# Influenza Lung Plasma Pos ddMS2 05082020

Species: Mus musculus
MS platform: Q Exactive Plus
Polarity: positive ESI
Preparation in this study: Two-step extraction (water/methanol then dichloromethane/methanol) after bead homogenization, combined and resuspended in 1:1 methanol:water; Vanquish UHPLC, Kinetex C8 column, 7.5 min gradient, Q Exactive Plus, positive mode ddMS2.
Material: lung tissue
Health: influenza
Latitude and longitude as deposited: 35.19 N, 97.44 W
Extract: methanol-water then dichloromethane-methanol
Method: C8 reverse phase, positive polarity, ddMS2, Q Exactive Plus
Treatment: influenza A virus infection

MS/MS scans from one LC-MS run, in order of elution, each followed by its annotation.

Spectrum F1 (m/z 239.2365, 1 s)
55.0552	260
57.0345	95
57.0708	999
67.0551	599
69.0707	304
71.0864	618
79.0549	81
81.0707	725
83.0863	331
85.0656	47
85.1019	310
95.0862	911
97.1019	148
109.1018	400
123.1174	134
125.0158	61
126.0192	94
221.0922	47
Composition C16H31O+; not identified further. Class: Fatty Acyls.
Peak formulas, by exact mass: 123.1174 C9H15+ | 109.1018 C8H13+ | 97.1019 C7H13+ | 95.0862 C7H11+ | 85.1019 C6H13+ | 85.0656 C5H9O+ | 83.0863 C6H11+ | 81.0707 C6H9+ | 79.0549 C6H7+ | 71.0864 C5H11+ | 69.0707 C5H9+ | 67.0551 C5H7+ | 57.0708 C4H9+ | 57.0345 C3H5O+ | 55.0552 C4H7+

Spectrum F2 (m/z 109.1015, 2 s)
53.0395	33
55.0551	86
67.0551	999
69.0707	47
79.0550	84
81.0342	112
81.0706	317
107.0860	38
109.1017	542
Composition C8H13+; not identified further.
Peak formulas, by exact mass: 109.1017 C8H13+ precursor | 81.0706 C6H9+ loss of C2H4 | 79.0550 C6H7+ loss of C2H6 | 69.0707 C5H9+ loss of C3H4 | 67.0551 C5H7+ loss of C3H6 | 55.0551 C4H7+ loss of C4H6

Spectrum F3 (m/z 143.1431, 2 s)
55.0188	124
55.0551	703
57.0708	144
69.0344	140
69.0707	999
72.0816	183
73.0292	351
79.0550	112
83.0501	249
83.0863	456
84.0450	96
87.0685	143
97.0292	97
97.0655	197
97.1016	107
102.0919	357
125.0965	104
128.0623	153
Ion C9H19O+, likely [M+H]+ of C9H18O; structure open.
Peak formulas, by exact mass: 97.1016 C7H13+ loss of C2H6O | 83.0863 C6H11+ loss of C3H8O | 69.0707 C5H9+ loss of C4H10O | 57.0708 C4H9+ loss of C5H10O | 55.0551 C4H7+ loss of C5H12O

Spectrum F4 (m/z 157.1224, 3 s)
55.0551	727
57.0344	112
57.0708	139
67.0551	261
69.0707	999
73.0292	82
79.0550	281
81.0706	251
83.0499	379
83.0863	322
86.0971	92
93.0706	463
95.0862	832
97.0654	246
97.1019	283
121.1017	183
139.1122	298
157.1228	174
Ion C9H17O2+, likely [M+H]+ of C9H16O2; structure open. Class: Lactones.
Peak formulas, by exact mass: 157.1228 C9H17O2+ precursor | 139.1122 C9H15O+ loss of H2O | 121.1017 C9H13+ loss of 2 H2O | 97.1019 C7H13+ loss of C2H4O2 | 97.0654 C6H9O+ loss of C3H8O | 95.0862 C7H11+ loss of C2H6O2 | 93.0706 C7H9+ loss of C2H8O2 | 83.0863 C6H11+ loss of C3H6O2 | 83.0499 C5H7O+ loss of C4H10O | 81.0706 C6H9+ loss of C3H8O2 | 79.0550 C6H7+ loss of C3H10O2 | 73.0292 C3H5O2+ loss of C6H12 | 69.0707 C5H9+ loss of C4H8O2 | 67.0551 C5H7+ loss of C4H10O2 | 57.0708 C4H9+ | 57.0344 C3H5O+ | 55.0551 C4H7+
Candidates for C9H16O2 [M+H]+, with the chance of each: Hept-trans-2-en-1-yl acetate, CCCCC=CCOC(C)=O: 0.07 | hex-2-en-1-yl propanoate, CCCC=CCOC(=O)CC: 0.06 | Delta-nonalactone, CCCCC1CCCC(=O)O1: 0.04 | Allyl hexanoate, C=CCOC(=O)CCCCC: 0.03 | none of these: 0.80

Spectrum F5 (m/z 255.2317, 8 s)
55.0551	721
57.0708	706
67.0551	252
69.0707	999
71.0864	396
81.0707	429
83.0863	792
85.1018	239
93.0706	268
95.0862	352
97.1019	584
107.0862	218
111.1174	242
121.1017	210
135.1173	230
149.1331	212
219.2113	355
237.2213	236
Composition C16H31O2+; not identified further. Class: Fatty Acyls.
Peak formulas, by exact mass: 219.2113 C16H27+ loss of 2 H2O | 135.1173 C10H15+ | 121.1017 C9H13+ | 111.1174 C8H15+ | 107.0862 C8H11+ | 97.1019 C7H13+ | 95.0862 C7H11+ | 93.0706 C7H9+ | 85.1018 C6H13+ | 83.0863 C6H11+ | 81.0707 C6H9+ | 71.0864 C5H11+ | 69.0707 C5H9+ | 67.0551 C5H7+ | 57.0708 C4H9+ | 55.0551 C4H7+

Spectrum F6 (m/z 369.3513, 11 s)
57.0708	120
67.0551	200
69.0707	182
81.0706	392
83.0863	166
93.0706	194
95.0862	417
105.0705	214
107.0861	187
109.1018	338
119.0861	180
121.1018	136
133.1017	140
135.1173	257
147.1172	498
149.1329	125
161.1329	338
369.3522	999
Composition C27H45+; not identified further. Class: Steroids and steroid derivatives.
Peak formulas, by exact mass: 369.3522 C27H45+ precursor | 161.1329 C12H17+ | 149.1329 C11H17+ | 147.1172 C11H15+ | 135.1173 C10H15+ | 133.1017 C10H13+ | 121.1018 C9H13+ | 119.0861 C9H11+ | 109.1018 C8H13+ | 107.0861 C8H11+ | 105.0705 C8H9+ | 95.0862 C7H11+ | 93.0706 C7H9+ | 83.0863 C6H11+ | 81.0706 C6H9+ | 69.0707 C5H9+ | 67.0551 C5H7+ | 57.0708 C4H9+

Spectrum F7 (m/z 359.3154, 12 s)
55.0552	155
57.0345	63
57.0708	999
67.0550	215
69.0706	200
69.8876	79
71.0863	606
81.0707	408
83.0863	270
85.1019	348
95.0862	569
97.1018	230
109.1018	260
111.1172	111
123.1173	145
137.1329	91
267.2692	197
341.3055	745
C21H42O4, seen as [M+H]+: MG 18:0. Branching and the place of the chain on the backbone are not determined. Belongs to monoacylglycerol.
Peak formulas, by exact mass: 341.3055 C21H41O3+ loss of H2O | 267.2692 C18H35O+ loss of C3H8O3 | 137.1329 C10H17+ | 123.1173 C9H15+ | 111.1172 C8H15+ | 109.1018 C8H13+ | 97.1018 C7H13+ | 95.0862 C7H11+ | 85.1019 C6H13+ | 83.0863 C6H11+ | 81.0707 C6H9+ | 71.0863 C5H11+ | 69.0706 C5H9+ | 67.0550 C5H7+ | 57.0708 C4H9+ | 57.0345 C3H5O+ | 55.0552 C4H7+

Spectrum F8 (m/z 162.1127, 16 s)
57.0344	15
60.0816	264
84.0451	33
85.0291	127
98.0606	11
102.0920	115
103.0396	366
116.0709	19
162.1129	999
Composition C7H16NO3+; not identified further. Class: Organonitrogen compounds.
Peak formulas, by exact mass: 162.1129 C7H16NO3+ precursor | 116.0709 C5H10NO2+ loss of C2H6O | 103.0396 C4H7O3+ loss of C3H9N | 102.0920 C5H12NO+ loss of C2H4O2 | 85.0291 C4H5O2+ loss of C3H11NO | 84.0451 C4H6NO+ loss of C3H10O2 | 60.0816 C3H10N+ | 57.0344 C3H5O+

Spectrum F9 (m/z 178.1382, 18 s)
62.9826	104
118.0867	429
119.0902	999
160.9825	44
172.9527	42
Unknown.

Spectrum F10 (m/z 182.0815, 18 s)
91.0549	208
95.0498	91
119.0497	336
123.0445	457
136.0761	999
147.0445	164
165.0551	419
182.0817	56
Composition C9H12NO3+; not identified further. Class: Carboxylic acids and derivatives.
Peak formulas, by exact mass: 182.0817 C9H12NO3+ precursor | 165.0551 C9H9O3+ loss of NH3 | 147.0445 C9H7O2+ loss of H2O + NH3 | 136.0761 C8H10NO+ loss of CH2O2 | 123.0445 C7H7O2+ loss of C2H5NO | 119.0497 C8H7O+ loss of CH5NO2 | 95.0498 C6H7O+ loss of C3H5NO2 | 91.0549 C7H7+ loss of C2H5NO3

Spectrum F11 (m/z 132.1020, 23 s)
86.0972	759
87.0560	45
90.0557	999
Ion C6H14NO2+, likely [M+H]+ of C6H13NO2; structure open. Class: Carboxylic acids and derivatives.
Peak formulas, by exact mass: 90.0557 C3H8NO2+ loss of C3H6 | 86.0972 C5H12N+ loss of CH2O2
Candidates for C6H13NO2 [M+H]+, with the chance of each: 2-(propan-2-ylamino)propanoic acid, CC(C)NC(C)C(=O)O: 0.05 | Leucine, CC(C)CC(N)C(=O)O: 0.05 | none of these: 0.90

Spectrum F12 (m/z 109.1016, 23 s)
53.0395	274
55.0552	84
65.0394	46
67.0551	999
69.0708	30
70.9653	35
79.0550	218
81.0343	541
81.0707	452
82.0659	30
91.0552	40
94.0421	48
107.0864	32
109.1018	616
Composition C8H13+; not identified further.
Peak formulas, by exact mass: 109.1018 C8H13+ precursor | 81.0707 C6H9+ loss of C2H4 | 79.0550 C6H7+ loss of C2H6 | 67.0551 C5H7+ loss of C3H6 | 65.0394 C5H5+ loss of C3H8 | 55.0552 C4H7+ loss of C4H6 | 53.0395 C4H5+ loss of C4H8

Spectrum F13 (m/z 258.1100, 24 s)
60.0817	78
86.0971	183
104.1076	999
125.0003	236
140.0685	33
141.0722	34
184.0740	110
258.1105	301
Unassigned.

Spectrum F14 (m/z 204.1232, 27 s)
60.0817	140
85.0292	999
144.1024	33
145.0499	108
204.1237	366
Composition C9H18NO4+; not identified further. Class: Carboxylic acids and derivatives.
Peak formulas, by exact mass: 204.1237 C9H18NO4+ precursor | 145.0499 C6H9O4+ loss of C3H9N | 85.0292 C4H5O2+ | 60.0817 C3H10N+

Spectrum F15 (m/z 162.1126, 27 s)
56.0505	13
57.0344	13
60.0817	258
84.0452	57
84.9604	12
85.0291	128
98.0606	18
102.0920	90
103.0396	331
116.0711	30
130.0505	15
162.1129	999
Composition C7H16NO3+; not identified further. Class: Organonitrogen compounds.
Peak formulas, by exact mass: 162.1129 C7H16NO3+ precursor | 116.0711 C5H10NO2+ loss of C2H6O | 103.0396 C4H7O3+ loss of C3H9N | 102.0920 C5H12NO+ loss of C2H4O2 | 98.0606 C5H8NO+ loss of C2H8O2 | 85.0291 C4H5O2+ loss of C3H11NO | 84.0452 C4H6NO+ loss of C3H10O2 | 60.0817 C3H10N+

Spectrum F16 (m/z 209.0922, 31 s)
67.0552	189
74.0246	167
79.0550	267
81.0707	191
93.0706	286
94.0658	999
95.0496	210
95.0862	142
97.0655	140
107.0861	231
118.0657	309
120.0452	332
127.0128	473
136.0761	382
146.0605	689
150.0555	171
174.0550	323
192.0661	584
C10H12N2O3, seen as [M+H]+; assigned to Kynurenine, Nc1ccccc1C(=O)CC(N)C(=O)O. Class: Organooxygen compounds.
Peak formulas, by exact mass: 192.0661 C10H10NO3+ loss of NH3 | 174.0550 C10H8NO2+ loss of H2O + NH3 | 150.0555 C8H8NO2+ loss of C2H5NO | 146.0605 C9H8NO+ loss of CH5NO2 | 136.0761 C8H10NO+ (*CC(=O)c1ccccc1N) | 120.0452 C7H6NO+ (*C(=O)c1ccccc1N) | 118.0657 C8H8N+ loss of C2H5NO3 | 107.0861 C8H11+ | 97.0655 C6H9O+ | 95.0862 C7H11+ | 95.0496 C6H7O+ | 94.0658 C6H8N+ (*c1ccccc1N) | 93.0706 C7H9+ | 81.0707 C6H9+ | 79.0550 C6H7+ | 74.0246 C2H4NO2+ | 67.0552 C5H7+
Candidates for C10H12N2O3 [M+H]+, with the chance of each: Kynurenine, Nc1ccccc1C(=O)CC(N)C(=O)O: 0.91 | none of these: 0.09

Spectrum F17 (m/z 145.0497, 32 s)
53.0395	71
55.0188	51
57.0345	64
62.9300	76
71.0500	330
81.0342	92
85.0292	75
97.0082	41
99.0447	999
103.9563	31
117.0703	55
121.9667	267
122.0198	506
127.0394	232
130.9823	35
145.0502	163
Composition C6H9O4+; not identified further.
Peak formulas, by exact mass: 145.0502 C6H9O4+ precursor | 127.0394 C6H7O3+ loss of H2O | 99.0447 C5H7O2+ loss of CH2O2 | 85.0292 C4H5O2+ loss of C2H4O2 | 81.0342 C5H5O+ loss of CH2O2 + H2O | 71.0500 C4H7O+ loss of C2H2O3 | 57.0345 C3H5O+ loss of C3H4O3 | 55.0188 C3H3O+ loss of C3H6O3 | 53.0395 C4H5+ loss of C2H4O4

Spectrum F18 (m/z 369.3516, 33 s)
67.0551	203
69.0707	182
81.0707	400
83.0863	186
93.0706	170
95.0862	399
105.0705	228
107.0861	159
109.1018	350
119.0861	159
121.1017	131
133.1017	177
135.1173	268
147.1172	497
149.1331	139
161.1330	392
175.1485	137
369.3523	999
Composition C27H45+; not identified further. Class: Steroids and steroid derivatives.
Peak formulas, by exact mass: 369.3523 C27H45+ precursor | 175.1485 C13H19+ | 161.1330 C12H17+ | 149.1331 C11H17+ | 147.1172 C11H15+ | 135.1173 C10H15+ | 133.1017 C10H13+ | 121.1017 C9H13+ | 119.0861 C9H11+ | 109.1018 C8H13+ | 107.0861 C8H11+ | 105.0705 C8H9+ | 95.0862 C7H11+ | 93.0706 C7H9+ | 83.0863 C6H11+ | 81.0707 C6H9+ | 69.0707 C5H9+ | 67.0551 C5H7+

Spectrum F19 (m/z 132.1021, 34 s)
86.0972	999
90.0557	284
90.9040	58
Ion C6H14NO2+, likely [M+H]+ of C6H13NO2; structure open. Class: Carboxylic acids and derivatives.
Peak formulas, by exact mass: 90.0557 C3H8NO2+ loss of C3H6 | 86.0972 C5H12N+ loss of CH2O2
Candidates for C6H13NO2 [M+H]+, with the chance of each: Leucine, CC(C)CC(N)C(=O)O: 0.24 | Isoleucine, CCC(C)C(N)C(=O)O: 0.13 | Norleucine, CCCCC(N)C(=O)O: 0.03 | none of these: 0.60

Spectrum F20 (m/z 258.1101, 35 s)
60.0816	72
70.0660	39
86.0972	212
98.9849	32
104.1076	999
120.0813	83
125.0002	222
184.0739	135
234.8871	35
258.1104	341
No annotation.

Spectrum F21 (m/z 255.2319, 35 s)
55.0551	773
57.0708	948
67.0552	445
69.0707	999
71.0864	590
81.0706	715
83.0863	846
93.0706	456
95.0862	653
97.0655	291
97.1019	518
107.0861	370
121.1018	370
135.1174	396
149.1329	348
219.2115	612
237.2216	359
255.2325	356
Composition C16H31O2+; not identified further. Class: Fatty Acyls.
Peak formulas, by exact mass: 255.2325 C16H31O2+ precursor | 237.2216 C16H29O+ loss of H2O | 219.2115 C16H27+ loss of 2 H2O | 135.1174 C10H15+ | 121.1018 C9H13+ | 107.0861 C8H11+ | 97.1019 C7H13+ | 97.0655 C6H9O+ | 95.0862 C7H11+ | 93.0706 C7H9+ | 83.0863 C6H11+ | 81.0706 C6H9+ | 71.0864 C5H11+ | 69.0707 C5H9+ | 67.0552 C5H7+ | 57.0708 C4H9+ | 55.0551 C4H7+

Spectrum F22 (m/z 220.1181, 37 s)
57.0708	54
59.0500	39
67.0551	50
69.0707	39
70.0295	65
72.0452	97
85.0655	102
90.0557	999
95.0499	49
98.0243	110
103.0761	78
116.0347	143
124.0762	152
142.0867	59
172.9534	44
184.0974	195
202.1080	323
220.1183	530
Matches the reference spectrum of pantothenic acid. Formula C9H17NO5, ion [M+H]+, structure CC(C)(CO)C(O)C(=O)NCCC(=O)O. Class: Organic oxygen compounds > Organooxygen compounds.
Peak formulas, by exact mass: 220.1183 C9H18NO5+ precursor | 202.1080 C9H16NO4+ loss of H2O | 184.0974 C9H14NO3+ loss of 2 H2O | 142.0867 C7H12NO2+ loss of C2H6O3 | 124.0762 C7H10NO+ loss of C2H8O4 | 116.0347 C4H6NO3+ (*C(=O)NCCC(=O)O) | 103.0761 C5H11O2+ (*C(O)C(C)(C)CO) | 98.0243 C4H4NO2+ | 95.0499 C6H7O+ | 90.0557 C3H8NO2+ | 85.0655 C5H9O+ | 72.0452 C3H6NO+ | 70.0295 C3H4NO+ | 69.0707 C5H9+ | 67.0551 C5H7+ | 59.0500 C3H7O+ | 57.0708 C4H9+

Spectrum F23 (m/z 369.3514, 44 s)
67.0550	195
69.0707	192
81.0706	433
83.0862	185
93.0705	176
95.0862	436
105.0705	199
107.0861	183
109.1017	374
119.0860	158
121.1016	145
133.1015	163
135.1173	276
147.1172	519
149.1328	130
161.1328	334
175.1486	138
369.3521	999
Composition C27H45+; not identified further. Class: Steroids and steroid derivatives.
Peak formulas, by exact mass: 369.3521 C27H45+ precursor | 175.1486 C13H19+ | 161.1328 C12H17+ | 149.1328 C11H17+ | 147.1172 C11H15+ | 135.1173 C10H15+ | 133.1015 C10H13+ | 121.1016 C9H13+ | 119.0860 C9H11+ | 109.1017 C8H13+ | 107.0861 C8H11+ | 105.0705 C8H9+ | 95.0862 C7H11+ | 93.0705 C7H9+ | 83.0862 C6H11+ | 81.0706 C6H9+ | 69.0707 C5H9+ | 67.0550 C5H7+

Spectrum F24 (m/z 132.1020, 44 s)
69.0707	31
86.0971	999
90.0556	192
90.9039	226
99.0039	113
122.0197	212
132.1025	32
Ion C6H14NO2+, likely [M+H]+ of C6H13NO2; structure open. Class: Carboxylic acids and derivatives.
Peak formulas, by exact mass: 132.1025 C6H14NO2+ precursor | 90.0556 C3H8NO2+ loss of C3H6 | 86.0971 C5H12N+ loss of CH2O2
Candidates for C6H13NO2 [M+H]+, with the chance of each: Leucine, CC(C)CC(N)C(=O)O: 0.25 | Isoleucine, CCC(C)C(N)C(=O)O: 0.13 | Norleucine, CCCCC(N)C(=O)O: 0.03 | none of these: 0.59

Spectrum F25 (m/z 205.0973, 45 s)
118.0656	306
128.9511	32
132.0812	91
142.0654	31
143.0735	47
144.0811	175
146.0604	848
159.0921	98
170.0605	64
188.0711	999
Neutral formula C11H12N2O2 ([M+H]+); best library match Tryptophan, SMILES NC(Cc1c[nH]c2ccccc12)C(=O)O. The spectrum does not separate it from O=C(O)CNCc1c[nH]c2ccccc12. Compound class: Organoheterocyclic compounds / Indoles and derivatives.
Peak formulas, by exact mass: 188.0711 C11H10NO2+ loss of NH3 | 170.0605 C11H8NO+ loss of H2O + NH3 | 159.0921 C10H11N2+ loss of CH2O2 | 146.0604 C9H8NO+ loss of C2H5NO | 144.0811 C10H10N+ loss of CH3NO2 | 142.0654 C10H8N+ loss of CH5NO2 | 132.0812 C9H10N+ loss of C2H3NO2 | 118.0656 C8H8N+ loss of C3H5NO2

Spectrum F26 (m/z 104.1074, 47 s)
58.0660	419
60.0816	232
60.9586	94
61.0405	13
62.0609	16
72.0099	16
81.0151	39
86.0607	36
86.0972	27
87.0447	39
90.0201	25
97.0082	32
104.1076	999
Composition C5H14NO+; not identified further. Class: Organonitrogen compounds.
Peak formulas, by exact mass: 104.1076 C5H14NO+ precursor | 86.0972 C5H12N+ loss of H2O | 60.0816 C3H10N+ loss of C2H4O | 58.0660 C3H8N+ loss of C2H6O

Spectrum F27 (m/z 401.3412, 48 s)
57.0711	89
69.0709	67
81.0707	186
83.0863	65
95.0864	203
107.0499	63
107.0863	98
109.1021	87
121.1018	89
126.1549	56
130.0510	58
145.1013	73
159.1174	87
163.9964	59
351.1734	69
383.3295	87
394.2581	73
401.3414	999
Composition C27H45O2+; not identified further. Class: Steroids and steroid derivatives.
Peak formulas, by exact mass: 401.3414 C27H45O2+ precursor | 159.1174 C12H15+ | 145.1013 C11H13+ | 121.1018 C9H13+ | 109.1021 C8H13+ | 107.0863 C8H11+ | 107.0499 C7H7O+ | 95.0864 C7H11+ | 83.0863 C6H11+ | 81.0707 C6H9+ | 69.0709 C5H9+ | 57.0711 C4H9+
Candidates for C27H44O2 [M+H]+, with the chance of each: alfacalcidol, C=C1C(=CC=C2CCCC3(C)C2CCC3C(C)CCCC(C)C)CC(O)CC1O: 0.31 | 25-epoxycholesterol, CC(CCC1OC1(C)C)C1CCC2C3CC=C4CC(O)CCC4(C)C3CCC12C: 0.12 | 7-Oxocholesterol, CC(C)CCCC(C)C1CCC2C3C(=O)C=C4CC(O)CCC4(C)C3CCC12C: 0.07 | none of these: 0.50

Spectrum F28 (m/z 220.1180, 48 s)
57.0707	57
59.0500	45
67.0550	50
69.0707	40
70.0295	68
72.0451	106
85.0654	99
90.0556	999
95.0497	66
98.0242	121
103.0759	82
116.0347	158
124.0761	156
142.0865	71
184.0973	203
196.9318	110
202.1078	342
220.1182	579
C9H17NO5, seen as [M+H]+. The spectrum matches pantothenic acid, O=C(O)CCNC(=O)C(O)C(C)(C)CO (MSI level 2). Class: Organic oxygen compounds / Organooxygen compounds.
Peak formulas, by exact mass: 220.1182 C9H18NO5+ precursor | 202.1078 C9H16NO4+ loss of H2O | 184.0973 C9H14NO3+ loss of 2 H2O | 142.0865 C7H12NO2+ loss of C2H6O3 | 124.0761 C7H10NO+ loss of C2H8O4 | 116.0347 C4H6NO3+ (*C(=O)NCCC(=O)O) | 103.0759 C5H11O2+ (*C(O)C(C)(C)CO) | 98.0242 C4H4NO2+ | 95.0497 C6H7O+ | 90.0556 C3H8NO2+ | 85.0654 C5H9O+ | 72.0451 C3H6NO+ | 70.0295 C3H4NO+ | 69.0707 C5H9+ | 67.0550 C5H7+ | 59.0500 C3H7O+ | 57.0707 C4H9+

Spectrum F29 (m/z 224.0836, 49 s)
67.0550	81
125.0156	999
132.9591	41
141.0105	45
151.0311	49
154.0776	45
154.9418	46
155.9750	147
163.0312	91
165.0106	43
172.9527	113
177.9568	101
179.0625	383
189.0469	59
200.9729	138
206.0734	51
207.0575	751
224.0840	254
Composition C12H15ClNO+; not identified further. Class: Benzene and substituted derivatives.
Peak formulas, by exact mass: 224.0840 C12H15ClNO+ precursor | 207.0575 C12H12ClO+ loss of NH3 | 206.0734 C12H13ClN+ loss of H2O | 189.0469 C12H10Cl+ loss of H2O + NH3 | 179.0625 C11H12Cl+ loss of CH3NO | 165.0106 C9H6ClO+ loss of C3H9N | 163.0312 C10H8Cl+ loss of C2H7NO | 151.0311 C9H8Cl+ loss of C3H7NO | 141.0105 C7H6ClO+ loss of C5H9N | 125.0156 C7H6Cl+ loss of C5H9NO | 67.0550 C5H7+
